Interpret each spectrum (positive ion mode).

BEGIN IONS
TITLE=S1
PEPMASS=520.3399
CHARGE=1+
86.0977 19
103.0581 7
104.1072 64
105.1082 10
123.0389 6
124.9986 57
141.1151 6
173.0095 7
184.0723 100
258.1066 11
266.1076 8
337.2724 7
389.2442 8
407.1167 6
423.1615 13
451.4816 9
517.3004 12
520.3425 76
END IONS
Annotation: LPC 18:2, C26H50NO7P, [M+H]+; lysophosphatidylcholine by its class-specific fragments. RT 4.5 min.
Peaks: 104.1072 C5H14NO+; 124.9986 C2H6O4P+; 184.0723 C5H15NO4P+; 337.2724 C21H37O3+; 389.2442 C20H38O5P+; 520.3425 precursor

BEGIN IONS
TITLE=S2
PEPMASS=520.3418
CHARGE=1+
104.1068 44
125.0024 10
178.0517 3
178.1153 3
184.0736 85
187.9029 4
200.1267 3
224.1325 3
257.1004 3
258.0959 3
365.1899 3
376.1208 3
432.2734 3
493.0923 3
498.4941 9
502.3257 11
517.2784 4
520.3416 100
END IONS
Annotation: LPC 18:2, C26H50NO7P, [M+H]+; lysophosphatidylcholine by its class-specific fragments. RT 4.6 min.
Peaks: 104.1068 C5H14NO+; 184.0736 C5H15NO4P+; 502.3257 C26H49NO6P+ (loss of H2O); 520.3416 precursor

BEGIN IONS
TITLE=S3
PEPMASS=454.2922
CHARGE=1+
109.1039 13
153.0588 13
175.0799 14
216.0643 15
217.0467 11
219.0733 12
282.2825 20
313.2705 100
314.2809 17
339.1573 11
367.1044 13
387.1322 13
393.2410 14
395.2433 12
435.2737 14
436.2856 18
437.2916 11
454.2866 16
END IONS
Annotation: LPE 16:0, C21H44NO7P, [M+H]+; lysophosphatidylethanolamine by its class-specific fragments. RT 4.6 min.
Peaks: 217.0467 C5H14O7P+; 339.1573 C14H28O7P+; 393.2410 C19H38O6P+ (loss of C2H7NO)

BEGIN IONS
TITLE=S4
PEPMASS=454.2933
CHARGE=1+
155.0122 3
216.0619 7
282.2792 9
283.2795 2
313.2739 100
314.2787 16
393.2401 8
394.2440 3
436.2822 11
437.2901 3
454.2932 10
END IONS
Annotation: Fragments are those of a lysophosphatidylethanolamine. Mass fits LPE 16:0, C21H44NO7P, as [M+H]+. RT 4.7 min.
Peaks: 216.0619 C5H15NO6P+; 282.2792 C18H36NO+; 313.2739 C19H37O3+; 393.2401 C19H38O6P+ (loss of C2H7NO); 436.2822 C21H43NO6P+ (loss of H2O); 454.2932 precursor

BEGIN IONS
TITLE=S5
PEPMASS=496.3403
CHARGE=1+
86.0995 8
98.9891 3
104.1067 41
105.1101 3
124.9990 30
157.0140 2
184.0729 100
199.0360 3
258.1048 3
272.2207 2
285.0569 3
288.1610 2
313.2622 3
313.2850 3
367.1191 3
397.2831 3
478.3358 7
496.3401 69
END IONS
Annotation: lysophosphatidylcholine; LPC 16:0; C24H50NO7P; [M+H]+. RT 4.8 min.
Peaks: 104.1067 C5H14NO+; 124.9990 C2H6O4P+; 184.0729 C5H15NO4P+; 496.3401 precursor

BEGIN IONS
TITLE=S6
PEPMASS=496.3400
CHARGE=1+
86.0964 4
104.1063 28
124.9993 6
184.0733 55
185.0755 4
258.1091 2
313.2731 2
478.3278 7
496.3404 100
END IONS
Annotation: lysophosphatidylcholine; LPC 16:0; C24H50NO7P; [M+H]+. Branching and the place of the chain on the backbone are not determined. RT 4.8 min.
Peaks: 86.0964 C5H12N+; 104.1063 C5H14NO+; 124.9993 C2H6O4P+; 184.0733 C5H15NO4P+; 478.3278 C24H49NO6P+ (loss of H2O); 496.3404 precursor

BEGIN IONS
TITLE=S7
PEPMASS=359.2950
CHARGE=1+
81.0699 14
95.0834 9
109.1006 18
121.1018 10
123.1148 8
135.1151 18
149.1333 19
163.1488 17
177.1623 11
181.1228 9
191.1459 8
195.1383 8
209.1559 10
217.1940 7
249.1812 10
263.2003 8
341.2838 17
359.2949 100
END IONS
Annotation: Composition C24H39O2+; not identified further. RT 5.2 min.
Peaks: 81.0699 C6H9+; 109.1006 C8H13+; 121.1018 C9H13+; 149.1333 C11H17+; 163.1488 C12H19+; 177.1623 C13H21+; 181.1228 C11H17O2+; 195.1383 C12H19O2+; 217.1940 C16H25+; 263.2003 C17H27O2+ (loss of C7H12); 341.2838 C24H37O+ (loss of H2O); 359.2949 precursor

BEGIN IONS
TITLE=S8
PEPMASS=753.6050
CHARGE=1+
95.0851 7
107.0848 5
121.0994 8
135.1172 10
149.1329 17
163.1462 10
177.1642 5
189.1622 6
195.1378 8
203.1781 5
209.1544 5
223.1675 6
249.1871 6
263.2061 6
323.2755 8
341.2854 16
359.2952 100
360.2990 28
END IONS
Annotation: Composition C48H81O6+; not identified further. RT 5.2 min.
Peaks: 95.0851 C7H11+; 107.0848 C8H11+; 135.1172 C10H15+; 149.1329 C11H17+; 177.1642 C13H21+; 195.1378 C12H19O2+; 203.1781 C15H23+; 209.1544 C13H21O2+; 223.1675 C14H23O2+; 341.2854 C24H37O+; 359.2952 C24H39O2+

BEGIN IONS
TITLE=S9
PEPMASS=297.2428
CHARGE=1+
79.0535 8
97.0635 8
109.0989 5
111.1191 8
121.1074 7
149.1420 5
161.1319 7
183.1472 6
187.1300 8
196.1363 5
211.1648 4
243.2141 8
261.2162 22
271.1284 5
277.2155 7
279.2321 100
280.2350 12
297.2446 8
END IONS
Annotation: Composition C18H33O3+; not identified further. RT 5.2 min.
Peaks: 79.0535 C6H7+; 97.0635 C6H9O+; 161.1319 C12H17+; 279.2321 C18H31O2+ (loss of H2O); 297.2446 precursor

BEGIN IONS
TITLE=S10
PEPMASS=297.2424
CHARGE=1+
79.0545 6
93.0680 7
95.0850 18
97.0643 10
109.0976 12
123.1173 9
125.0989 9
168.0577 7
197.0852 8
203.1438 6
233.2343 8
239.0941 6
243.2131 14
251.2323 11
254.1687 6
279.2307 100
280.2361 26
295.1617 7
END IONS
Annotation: Composition C18H33O3+; not identified further. RT 5.3 min.
Peaks: 79.0545 C6H7+; 95.0850 C7H11+; 97.0643 C6H9O+; 123.1173 C9H15+; 279.2307 C18H31O2+ (loss of H2O)

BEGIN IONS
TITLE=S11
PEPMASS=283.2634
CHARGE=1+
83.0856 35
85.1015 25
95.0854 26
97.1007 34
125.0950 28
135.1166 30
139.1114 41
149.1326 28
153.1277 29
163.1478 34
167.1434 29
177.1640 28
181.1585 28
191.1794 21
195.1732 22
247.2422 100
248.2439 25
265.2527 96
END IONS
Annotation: Composition C18H35O2+; not identified further. RT 5.4 min.
Peaks: 83.0856 C6H11+; 85.1015 C6H13+; 95.0854 C7H11+; 97.1007 C7H13+; 125.0950 C8H13O+; 135.1166 C10H15+; 139.1114 C9H15O+; 149.1326 C11H17+; 153.1277 C10H17O+; 167.1434 C11H19O+; 181.1585 C12H21O+; 195.1732 C13H23O+ (loss of C5H12O); 247.2422 C18H31+ (loss of 2 H2O); 265.2527 C18H33O+ (loss of H2O)

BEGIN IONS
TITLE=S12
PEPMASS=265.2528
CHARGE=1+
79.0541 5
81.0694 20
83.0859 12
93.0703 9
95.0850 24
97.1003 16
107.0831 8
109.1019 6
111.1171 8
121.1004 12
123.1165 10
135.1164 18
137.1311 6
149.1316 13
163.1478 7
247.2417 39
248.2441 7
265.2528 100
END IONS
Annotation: Composition C18H33O+; not identified further. RT 5.4 min.
Peaks: 79.0541 C6H7+; 81.0694 C6H9+; 83.0859 C6H11+; 93.0703 C7H9+; 95.0850 C7H11+; 97.1003 C7H13+; 109.1019 C8H13+; 111.1171 C8H15+; 121.1004 C9H13+; 123.1165 C9H15+; 135.1164 C10H15+; 149.1316 C11H17+; 163.1478 C12H19+; 247.2417 C18H31+ (loss of H2O); 265.2528 precursor

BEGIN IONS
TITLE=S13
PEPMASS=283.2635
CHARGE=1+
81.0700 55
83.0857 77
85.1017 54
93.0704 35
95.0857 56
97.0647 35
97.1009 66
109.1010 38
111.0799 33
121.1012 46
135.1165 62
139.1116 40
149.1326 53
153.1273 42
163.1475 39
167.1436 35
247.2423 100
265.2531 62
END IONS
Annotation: Composition C18H35O2+; not identified further. RT 5.4 min.
Peaks: 81.0700 C6H9+; 83.0857 C6H11+; 85.1017 C6H13+; 93.0704 C7H9+; 95.0857 C7H11+; 97.0647 C6H9O+; 97.1009 C7H13+; 109.1010 C8H13+; 111.0799 C7H11O+; 121.1012 C9H13+; 135.1165 C10H15+; 139.1116 C9H15O+; 149.1326 C11H17+; 153.1273 C10H17O+; 167.1436 C11H19O+; 247.2423 C18H31+ (loss of 2 H2O); 265.2531 C18H33O+ (loss of H2O)

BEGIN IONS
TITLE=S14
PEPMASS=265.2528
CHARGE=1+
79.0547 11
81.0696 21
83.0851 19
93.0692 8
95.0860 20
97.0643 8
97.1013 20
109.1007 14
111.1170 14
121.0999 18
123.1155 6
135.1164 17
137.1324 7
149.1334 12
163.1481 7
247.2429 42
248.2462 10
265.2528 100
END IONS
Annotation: Composition C18H33O+; not identified further. RT 5.4 min.
Peaks: 79.0547 C6H7+; 81.0696 C6H9+; 83.0851 C6H11+; 93.0692 C7H9+; 95.0860 C7H11+; 97.0643 C6H9O+; 97.1013 C7H13+; 109.1007 C8H13+; 111.1170 C8H15+; 121.0999 C9H13+; 135.1164 C10H15+; 137.1324 C10H17+; 149.1334 C11H17+; 163.1481 C12H19+; 247.2429 C18H31+ (loss of H2O); 265.2528 precursor

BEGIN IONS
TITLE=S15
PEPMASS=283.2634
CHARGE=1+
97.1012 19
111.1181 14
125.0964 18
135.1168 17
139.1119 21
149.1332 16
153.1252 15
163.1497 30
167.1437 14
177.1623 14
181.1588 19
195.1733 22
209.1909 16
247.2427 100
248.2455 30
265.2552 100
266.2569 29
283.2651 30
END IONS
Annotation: Composition C18H35O2+; not identified further. RT 5.5 min.
Peaks: 97.1012 C7H13+; 125.0964 C8H13O+; 135.1168 C10H15+; 139.1119 C9H15O+; 149.1332 C11H17+; 167.1437 C11H19O+; 181.1588 C12H21O+; 195.1733 C13H23O+ (loss of C5H12O); 209.1909 C14H25O+ (loss of C4H10O); 247.2427 C18H31+ (loss of 2 H2O); 283.2651 precursor

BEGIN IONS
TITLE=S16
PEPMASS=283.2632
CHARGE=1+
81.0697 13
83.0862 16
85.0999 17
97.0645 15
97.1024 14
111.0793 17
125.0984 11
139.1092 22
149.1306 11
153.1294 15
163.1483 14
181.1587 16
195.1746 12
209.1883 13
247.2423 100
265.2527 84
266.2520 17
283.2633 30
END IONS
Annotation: Ion C18H35O2+, likely [M+H]+ of C18H34O2; structure open. RT 5.5 min.
Peaks: 81.0697 C6H9+; 83.0862 C6H11+; 97.0645 C6H9O+; 111.0793 C7H11O+; 181.1587 C12H21O+; 195.1746 C13H23O+ (loss of C5H12O); 209.1883 C14H25O+ (loss of C4H10O); 247.2423 C18H31+ (loss of 2 H2O); 265.2527 C18H33O+ (loss of H2O); 283.2633 precursor

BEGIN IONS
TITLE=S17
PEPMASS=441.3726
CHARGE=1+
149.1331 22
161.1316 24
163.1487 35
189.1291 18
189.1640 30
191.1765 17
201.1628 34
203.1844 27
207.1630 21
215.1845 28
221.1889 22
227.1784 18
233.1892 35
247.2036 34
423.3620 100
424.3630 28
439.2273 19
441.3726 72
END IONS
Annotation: Composition C30H49O2+; not identified further. RT 5.6 min.
Peaks: 149.1331 C11H17+; 161.1316 C12H17+; 163.1487 C12H19+; 189.1640 C14H21+; 201.1628 C15H21+; 221.1889 C15H25O+; 227.1784 C17H23+; 233.1892 C16H25O+; 247.2036 C17H27O+; 423.3620 C30H47O+ (loss of H2O); 441.3726 precursor
Structure candidates, most likely first: soyasapogenol B, CC1(C)CC(O)C2(C)CCC3(C)C(=CCC4C5(C)CCC(O)C(C)(CO)C5CCC43C)C2C1 as [M+H-H2O]+: 11%; Soyaspongenol C, CC1(C)C=CC2(C)CCC3(C)C(=CCC4C5(C)CCC(O)C(C)(CO)C5CCC43C)C2C1 as [M+H]+: 6%; none of these: 83%

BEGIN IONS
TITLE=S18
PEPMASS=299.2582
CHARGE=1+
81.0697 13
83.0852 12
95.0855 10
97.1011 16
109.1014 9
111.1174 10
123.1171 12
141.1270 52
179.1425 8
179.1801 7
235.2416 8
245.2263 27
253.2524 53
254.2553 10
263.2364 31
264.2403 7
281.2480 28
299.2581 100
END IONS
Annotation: Composition C18H35O3+; not identified further. RT 5.6 min.
Peaks: 81.0697 C6H9+; 83.0852 C6H11+; 95.0855 C7H11+; 97.1011 C7H13+; 109.1014 C8H13+; 111.1174 C8H15+; 123.1171 C9H15+; 141.1270 C9H17O+; 179.1801 C13H23+; 235.2416 C17H31+ (loss of CH2O2 + H2O); 245.2263 C18H29+ (loss of 3 H2O); 253.2524 C17H33O+ (loss of CH2O2); 263.2364 C18H31O+ (loss of 2 H2O); 281.2480 C18H33O2+ (loss of H2O); 299.2581 precursor

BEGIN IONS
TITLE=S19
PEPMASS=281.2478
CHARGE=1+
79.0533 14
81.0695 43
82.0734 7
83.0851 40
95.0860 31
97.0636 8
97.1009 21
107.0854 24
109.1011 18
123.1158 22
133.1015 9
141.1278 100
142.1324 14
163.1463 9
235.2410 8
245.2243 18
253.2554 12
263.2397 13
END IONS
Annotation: Composition C18H33O2+; not identified further. Possibly an in-source product of S18. RT 5.6 min.
Peaks: 79.0533 C6H7+; 81.0695 C6H9+; 83.0851 C6H11+; 95.0860 C7H11+; 97.0636 C6H9O+; 97.1009 C7H13+; 107.0854 C8H11+; 109.1011 C8H13+; 123.1158 C9H15+; 133.1015 C10H13+; 141.1278 C9H17O+; 235.2410 C17H31+ (loss of CH2O2); 245.2243 C18H29+ (loss of 2 H2O)

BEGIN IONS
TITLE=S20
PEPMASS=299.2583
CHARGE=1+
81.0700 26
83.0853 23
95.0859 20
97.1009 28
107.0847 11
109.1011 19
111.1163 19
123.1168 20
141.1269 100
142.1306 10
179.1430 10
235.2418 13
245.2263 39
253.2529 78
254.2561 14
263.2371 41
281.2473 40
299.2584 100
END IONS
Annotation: Composition C18H35O3+; not identified further. RT 5.6 min.
Peaks: 81.0700 C6H9+; 83.0853 C6H11+; 95.0859 C7H11+; 97.1009 C7H13+; 107.0847 C8H11+; 109.1011 C8H13+; 111.1163 C8H15+; 123.1168 C9H15+; 141.1269 C9H17O+; 235.2418 C17H31+ (loss of CH2O2 + H2O); 245.2263 C18H29+ (loss of 3 H2O); 253.2529 C17H33O+ (loss of CH2O2); 263.2371 C18H31O+ (loss of 2 H2O); 281.2473 C18H33O2+ (loss of H2O); 299.2584 precursor

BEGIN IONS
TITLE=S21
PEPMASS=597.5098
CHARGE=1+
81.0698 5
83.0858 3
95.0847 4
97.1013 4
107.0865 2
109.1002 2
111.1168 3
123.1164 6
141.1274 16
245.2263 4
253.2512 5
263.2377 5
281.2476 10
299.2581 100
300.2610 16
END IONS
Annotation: Composition C36H69O6+; not identified further. RT 5.7 min.
Peaks: 81.0698 C6H9+; 95.0847 C7H11+; 97.1013 C7H13+; 123.1164 C9H15+; 141.1274 C9H17O+; 253.2512 C17H33O+; 263.2377 C18H31O+; 281.2476 C18H33O2+; 299.2581 C18H35O3+

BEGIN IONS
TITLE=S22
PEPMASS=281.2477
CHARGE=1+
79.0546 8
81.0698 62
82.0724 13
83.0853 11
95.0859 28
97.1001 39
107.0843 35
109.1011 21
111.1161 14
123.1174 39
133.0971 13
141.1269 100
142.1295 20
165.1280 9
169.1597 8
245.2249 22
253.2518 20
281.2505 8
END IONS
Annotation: Composition C18H33O2+; not identified further. RT 5.7 min.
Peaks: 79.0546 C6H7+; 81.0698 C6H9+; 83.0853 C6H11+; 95.0859 C7H11+; 97.1001 C7H13+; 107.0843 C8H11+; 109.1011 C8H13+; 111.1161 C8H15+; 123.1174 C9H15+; 141.1269 C9H17O+; 165.1280 C11H17O+; 245.2249 C18H29+ (loss of 2 H2O); 253.2518 C17H33O+ (loss of CO)

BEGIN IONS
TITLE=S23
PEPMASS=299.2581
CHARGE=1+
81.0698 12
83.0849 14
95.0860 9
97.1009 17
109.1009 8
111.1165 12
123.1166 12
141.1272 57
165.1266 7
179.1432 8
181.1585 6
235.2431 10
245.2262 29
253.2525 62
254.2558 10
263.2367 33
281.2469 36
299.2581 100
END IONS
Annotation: Composition C18H35O3+; not identified further. Likely class: Fatty Acyls. RT 5.7 min.
Peaks: 81.0698 C6H9+; 83.0849 C6H11+; 95.0860 C7H11+; 97.1009 C7H13+; 109.1009 C8H13+; 111.1165 C8H15+; 123.1166 C9H15+; 141.1272 C9H17O+; 181.1585 C12H21O+; 235.2431 C17H31+ (loss of CH2O2 + H2O); 245.2262 C18H29+ (loss of 3 H2O); 253.2525 C17H33O+ (loss of CH2O2); 263.2367 C18H31O+ (loss of 2 H2O); 281.2469 C18H33O2+ (loss of H2O); 299.2581 precursor

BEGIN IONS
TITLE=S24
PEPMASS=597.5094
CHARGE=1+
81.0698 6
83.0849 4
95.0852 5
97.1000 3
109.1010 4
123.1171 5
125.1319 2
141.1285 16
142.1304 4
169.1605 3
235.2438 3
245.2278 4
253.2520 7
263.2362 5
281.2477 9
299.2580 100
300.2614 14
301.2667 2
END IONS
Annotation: Composition C36H69O6+; not identified further. RT 5.7 min.
Peaks: 81.0698 C6H9+; 95.0852 C7H11+; 123.1171 C9H15+; 253.2520 C17H33O+; 263.2362 C18H31O+; 281.2477 C18H33O2+; 299.2580 C18H35O3+

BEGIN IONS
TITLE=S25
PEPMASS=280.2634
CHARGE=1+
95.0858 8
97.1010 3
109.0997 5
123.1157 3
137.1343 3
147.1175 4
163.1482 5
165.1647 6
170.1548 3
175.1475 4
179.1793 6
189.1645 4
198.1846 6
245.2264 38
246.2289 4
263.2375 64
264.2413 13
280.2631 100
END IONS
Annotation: Composition C18H34NO+; not identified further. Likely class: Fatty Acyls. RT 5.8 min.
Peaks: 95.0858 C7H11+; 97.1010 C7H13+; 123.1157 C9H15+; 147.1175 C11H15+; 163.1482 C12H19+; 170.1548 C10H20NO+; 179.1793 C13H23+; 198.1846 C12H24NO+ (loss of C6H10); 245.2264 C18H29+ (loss of H2O + NH3); 263.2375 C18H31O+ (loss of NH3); 280.2631 precursor

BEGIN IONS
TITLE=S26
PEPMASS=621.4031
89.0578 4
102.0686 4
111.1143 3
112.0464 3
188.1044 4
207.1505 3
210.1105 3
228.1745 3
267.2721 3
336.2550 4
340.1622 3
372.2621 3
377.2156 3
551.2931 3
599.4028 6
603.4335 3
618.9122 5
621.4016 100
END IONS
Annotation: No annotation. RT 6.5 min.

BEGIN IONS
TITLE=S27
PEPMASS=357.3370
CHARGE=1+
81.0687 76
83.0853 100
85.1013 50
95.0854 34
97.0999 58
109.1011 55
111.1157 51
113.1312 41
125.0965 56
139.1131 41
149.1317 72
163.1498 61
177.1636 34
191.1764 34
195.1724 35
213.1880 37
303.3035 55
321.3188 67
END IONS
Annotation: Ion C22H45O3+, likely [M+H]+ of C22H44O3; structure open. RT 6.9 min.
Peaks: 81.0687 C6H9+; 83.0853 C6H11+; 85.1013 C6H13+; 95.0854 C7H11+; 109.1011 C8H13+; 111.1157 C8H15+; 113.1312 C8H17+; 125.0965 C8H13O+; 149.1317 C11H17+; 177.1636 C13H21+; 303.3035 C22H39+ (loss of 3 H2O)
Structure candidates for C22H44O3 [M+H]+, most likely first: 22-hydroxydocosanoate, O=C(O)CCCCCCCCCCCCCCCCCCCCCO: 31%; 9-hydroxydocosanoic acid, CCCCCCCCCCCCCC(O)CCCCCCCC(=O)O: 3%; none of these: 66%

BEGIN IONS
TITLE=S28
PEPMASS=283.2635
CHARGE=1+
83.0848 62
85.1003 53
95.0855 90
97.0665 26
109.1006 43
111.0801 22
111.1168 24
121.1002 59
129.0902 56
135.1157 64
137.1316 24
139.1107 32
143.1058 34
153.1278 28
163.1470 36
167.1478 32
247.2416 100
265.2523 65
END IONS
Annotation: Composition C18H35O2+; not identified further. RT 7.1 min.
Peaks: 83.0848 C6H11+; 85.1003 C6H13+; 95.0855 C7H11+; 109.1006 C8H13+; 111.0801 C7H11O+; 111.1168 C8H15+; 121.1002 C9H13+; 129.0902 C7H13O2+; 135.1157 C10H15+; 137.1316 C10H17+; 139.1107 C9H15O+; 143.1058 C8H15O2+; 153.1278 C10H17O+; 247.2416 C18H31+ (loss of 2 H2O); 265.2523 C18H33O+ (loss of H2O)

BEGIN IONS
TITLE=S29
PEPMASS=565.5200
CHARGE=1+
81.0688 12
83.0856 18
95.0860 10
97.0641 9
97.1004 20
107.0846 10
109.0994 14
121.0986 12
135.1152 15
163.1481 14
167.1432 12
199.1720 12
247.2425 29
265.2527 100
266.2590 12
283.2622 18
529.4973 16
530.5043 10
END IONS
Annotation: Composition C36H69O4+; not identified further. RT 7.1 min.
Peaks: 81.0688 C6H9+; 83.0856 C6H11+; 95.0860 C7H11+; 97.0641 C6H9O+; 97.1004 C7H13+; 107.0846 C8H11+; 163.1481 C12H19+; 167.1432 C11H19O+; 247.2425 C18H31+; 265.2527 C18H33O+; 283.2622 C18H35O2+; 529.4973 C36H65O2+ (loss of 2 H2O)
